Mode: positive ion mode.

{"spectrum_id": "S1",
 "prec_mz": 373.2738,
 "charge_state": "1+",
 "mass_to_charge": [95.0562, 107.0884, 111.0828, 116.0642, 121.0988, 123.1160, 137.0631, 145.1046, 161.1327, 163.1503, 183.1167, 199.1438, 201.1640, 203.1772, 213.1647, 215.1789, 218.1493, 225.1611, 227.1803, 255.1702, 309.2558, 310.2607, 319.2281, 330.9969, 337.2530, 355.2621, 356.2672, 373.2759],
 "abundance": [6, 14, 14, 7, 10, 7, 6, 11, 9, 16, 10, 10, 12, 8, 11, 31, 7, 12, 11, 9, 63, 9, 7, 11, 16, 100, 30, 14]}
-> The ion is C24H37O3+. Likely class: Steroids and steroid derivatives. Observed at 6.6 min.
Peaks: 373.2759 C24H37O3+ (precursor) | 355.2621 C24H35O2+ | 337.2530 C24H33O+ | 319.2281 C20H31O3+ | 309.2558 C23H33+ | 227.1803 C17H23+ | 215.1789 C16H23+ | 213.1647 C16H21+ | 201.1640 C15H21+ | 183.1167 C14H15+ | 161.1327 C12H17+ | 123.1160 C9H15+

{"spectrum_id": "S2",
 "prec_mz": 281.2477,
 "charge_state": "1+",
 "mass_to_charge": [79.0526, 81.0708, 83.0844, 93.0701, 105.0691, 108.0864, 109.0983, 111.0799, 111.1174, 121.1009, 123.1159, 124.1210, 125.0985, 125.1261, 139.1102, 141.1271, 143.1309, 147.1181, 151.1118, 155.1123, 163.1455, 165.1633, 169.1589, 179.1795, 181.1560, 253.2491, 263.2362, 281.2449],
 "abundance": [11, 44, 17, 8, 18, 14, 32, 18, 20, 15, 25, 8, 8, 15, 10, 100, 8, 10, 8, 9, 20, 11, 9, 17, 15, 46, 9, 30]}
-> The ion is C18H33O2+. Observed at 6.6 min.
Peaks: 281.2449 C18H33O2+ (precursor) | 263.2362 C18H31O+ | 179.1795 C13H23+ | 169.1589 C11H21O+ | 165.1633 C12H21+ | 151.1118 C10H15O+ | 141.1271 C9H17O+ | 123.1159 C9H15+ | 121.1009 C9H13+ | 111.1174 C8H15+ | 111.0799 C7H11O+ | 105.0691 C8H9+ | 93.0701 C7H9+ | 83.0844 C6H11+

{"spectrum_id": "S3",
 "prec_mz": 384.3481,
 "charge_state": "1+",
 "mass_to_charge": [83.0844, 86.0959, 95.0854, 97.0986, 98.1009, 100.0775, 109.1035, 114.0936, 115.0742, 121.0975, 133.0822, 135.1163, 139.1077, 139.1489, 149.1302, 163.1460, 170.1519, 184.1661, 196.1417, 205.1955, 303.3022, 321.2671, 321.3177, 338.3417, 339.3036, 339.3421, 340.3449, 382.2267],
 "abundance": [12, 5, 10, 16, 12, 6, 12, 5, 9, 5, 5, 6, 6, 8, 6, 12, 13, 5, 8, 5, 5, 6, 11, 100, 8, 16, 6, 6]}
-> The ion is C23H46NO3+. Observed at 7.7 min.
Peaks: 338.3417 C22H44NO+ | 303.3022 C22H39+ | 205.1955 C15H25+ | 135.1163 C10H15+ | 115.0742 C6H11O2+ | 95.0854 C7H11+ | 86.0959 C5H12N+ | 83.0844 C6H11+

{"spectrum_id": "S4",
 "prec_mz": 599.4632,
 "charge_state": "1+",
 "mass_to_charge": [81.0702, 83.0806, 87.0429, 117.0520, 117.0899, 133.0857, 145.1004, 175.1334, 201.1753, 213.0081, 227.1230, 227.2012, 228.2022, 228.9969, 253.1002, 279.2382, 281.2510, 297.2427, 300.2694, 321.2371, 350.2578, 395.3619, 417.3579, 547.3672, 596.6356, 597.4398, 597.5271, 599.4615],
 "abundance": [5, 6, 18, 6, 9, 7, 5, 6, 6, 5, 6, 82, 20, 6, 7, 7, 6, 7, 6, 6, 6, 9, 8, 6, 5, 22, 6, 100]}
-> The ion is C36H64NaO5+. Another ion of the same compound would help confirm this. Observed at 8.6 min.
Peaks: 599.4615 C36H64NaO5+ (precursor) | 417.3579 C24H49O5+ | 297.2427 C18H33O3+ | 227.2012 C14H27O2+ | 175.1334 C9H19O3+ | 145.1004 C11H13+ | 117.0899 C6H13O2+ | 81.0702 C6H9+

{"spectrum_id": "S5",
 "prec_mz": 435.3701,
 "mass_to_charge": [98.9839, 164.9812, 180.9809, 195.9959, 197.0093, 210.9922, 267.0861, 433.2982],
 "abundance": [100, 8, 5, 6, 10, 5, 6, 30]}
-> No confident match or formula. Observed at 8.8 min.

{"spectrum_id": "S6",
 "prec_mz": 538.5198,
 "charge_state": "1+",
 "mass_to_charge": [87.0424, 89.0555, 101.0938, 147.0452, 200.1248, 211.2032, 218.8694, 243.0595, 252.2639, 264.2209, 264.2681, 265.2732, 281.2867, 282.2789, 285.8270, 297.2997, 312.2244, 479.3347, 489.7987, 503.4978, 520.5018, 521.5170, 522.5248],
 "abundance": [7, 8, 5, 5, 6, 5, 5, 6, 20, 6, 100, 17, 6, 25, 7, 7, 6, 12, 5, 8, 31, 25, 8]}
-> ceramide; Cer 18:1;O2/16:0; C34H67NO3; [M+H]+. Double-bond positions are not determined. Observed at 9.9 min.
Peaks: 282.2789 C18H36NO+ | 264.2681 C18H34N+

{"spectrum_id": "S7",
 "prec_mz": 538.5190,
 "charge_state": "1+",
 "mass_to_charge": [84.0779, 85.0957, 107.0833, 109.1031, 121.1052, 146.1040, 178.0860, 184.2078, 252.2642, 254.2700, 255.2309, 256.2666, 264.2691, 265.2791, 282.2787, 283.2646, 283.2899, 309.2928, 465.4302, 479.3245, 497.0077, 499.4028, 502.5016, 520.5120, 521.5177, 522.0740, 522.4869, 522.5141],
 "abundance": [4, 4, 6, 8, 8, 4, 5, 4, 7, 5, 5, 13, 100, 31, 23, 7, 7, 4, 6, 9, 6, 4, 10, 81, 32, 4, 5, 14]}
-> Fragments are those of a ceramide. Mass fits Cer 18:1;O2/16:0, C34H67NO3, as [M+H]+. Double-bond positions are not determined. Observed at 9.9 min.
Peaks: 522.4869 C33H64NO3+ | 465.4302 C30H57O3+ | 282.2787 C18H36NO+ | 264.2691 C18H34N+ | 255.2309 C16H31O2+

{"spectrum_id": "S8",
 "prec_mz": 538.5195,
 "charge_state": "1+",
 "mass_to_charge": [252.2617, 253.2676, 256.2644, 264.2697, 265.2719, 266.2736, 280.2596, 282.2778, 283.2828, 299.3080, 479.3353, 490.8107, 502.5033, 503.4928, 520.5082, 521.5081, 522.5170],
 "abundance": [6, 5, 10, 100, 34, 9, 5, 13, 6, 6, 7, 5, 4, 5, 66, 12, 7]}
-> Fragments are those of a ceramide. Mass fits Cer 18:1;O2/16:0, C34H67NO3, as [M+H]+. Double-bond positions are not determined. Observed at 9.9 min.
Peaks: 520.5082 C34H66NO2+ | 282.2778 C18H36NO+ | 264.2697 C18H34N+ | 256.2644 C16H34NO+

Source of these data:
Source: Homo sapiens
MS platform: maXis impact HD
Material: stool (fecal swab)
Extract: 90% ethanol-water
Method: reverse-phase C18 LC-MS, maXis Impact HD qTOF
Project: American Gut Phase 1 - Metabolomics
Accession: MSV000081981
